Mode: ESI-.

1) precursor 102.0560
56.9958:2 / 57.0345:10 C3H5O- loss of CH3NO / 58.0298:1 C2H4NO- loss of C2H4O / 58.0379:1 / 59.0138:5 C2H3O2- loss of C2H5N / 59.9672:1 / 73.0295:5 C3H5O2- loss of CH3N / 73.0404:2 /
74.0248:1 C2H4NO2- loss of C2H4 / 84.0454:6 C4H6NO- loss of H2O / 102.0560:100 precursor
Result: The ion is C4H8NO2-. Estimated probability 1.00. RT = 361 s Energy setting: 30.

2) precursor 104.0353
59.0140:18 C2H3O2- loss of CH3NO / 60.0094:33 CH2NO2- loss of C2H4O / 74.0245:100 C2H4NO2- loss of CH2O / 86.9906:14 / 104.0355:58 precursor
Result: Likely formula C3H7NO3 ([M-H]-, ion C3H6NO3-). Estimated probability 0.98. RT = 361 s Energy setting: 30.
Ranked candidates for C3H7NO3 [M-H]-: 2-nitro-1-propanol, CC(CO)[N+](=O)[O-] 15% | SERINE, NC(CO)C(=O)O 10% | 3-Nitropropanol, O=[N+]([O-])CCCO 3% | N,N-bis(hydroxymethyl)formamide, O=CN(CO)CO 3% | other 69%

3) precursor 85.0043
41.9986:27 CNO- loss of HNCO / 49.9933:12 / 65.0646:11 / 85.0044:100 precursor
Result: The ion is C2HN2O2-. Estimated probability 0.92. RT = 361 s Energy setting: 30.

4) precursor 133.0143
71.0138:36 C3H3O2- loss of CH2O3 / 72.9931:9 C2HO3- loss of C2H4O2 / 88.0404:3 / 89.0244:8 C3H5O3- loss of CO2 / 115.0037:100 C4H3O4- loss of H2O / 116.0070:3 / 133.0141:51 precursor
Result: C4H6O5, seen as [M-H]-. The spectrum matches Malic acid, OC(=O)C(O)CC(=O)O (MSI level 2). Compound class: Organic acids and derivatives > Hydroxy acids and derivatives. RT = 362 s Energy setting: 30.

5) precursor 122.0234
41.9985:100 CNO- loss of C5H4O / 78.9669:29 / 79.9573:8 / 94.0301:7 C5H4NO- loss of CO / 94.9810:19 / 95.0139:10 C5H3O2- loss of HCN / 122.0240:25 precursor
Result: The ion is C6H4NO2-. Estimated probability 0.91. RT = 362 s Energy setting: 30.
Ranked candidates for C6H5NO2 [M-H]-: nicotinic acid, O=C(O)c1cccnc1 7% | 2-hydroxy-4-iminocyclohexa-2,5-dien-1-one, N=C1C=CC(=O)C(O)=C1 3% | Isonicotinic acid, O=C(O)c1ccncc1 3% | other 87%

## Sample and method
Acquired on: Thermo Orbitrap Exploris 120
Study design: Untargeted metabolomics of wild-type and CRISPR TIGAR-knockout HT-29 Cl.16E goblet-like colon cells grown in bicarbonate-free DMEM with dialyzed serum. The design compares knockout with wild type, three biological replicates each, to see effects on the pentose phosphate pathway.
Preparation in this study: Cells scraped in cold 80% methanol, sonicated, dried under nitrogen, reconstituted; HILIC (BEH Amide) negative-mode Orbitrap Exploris 120, m/z 70-1050, MS2 HCD; pooled QC injected every 10 runs.
Run type: pooled QC
This injection: chromatography: HILIC; ACQUITY UPLC BEH Amide (150 x 2.1 mm, 1.7 μm); material: Tumor cells
Dataset: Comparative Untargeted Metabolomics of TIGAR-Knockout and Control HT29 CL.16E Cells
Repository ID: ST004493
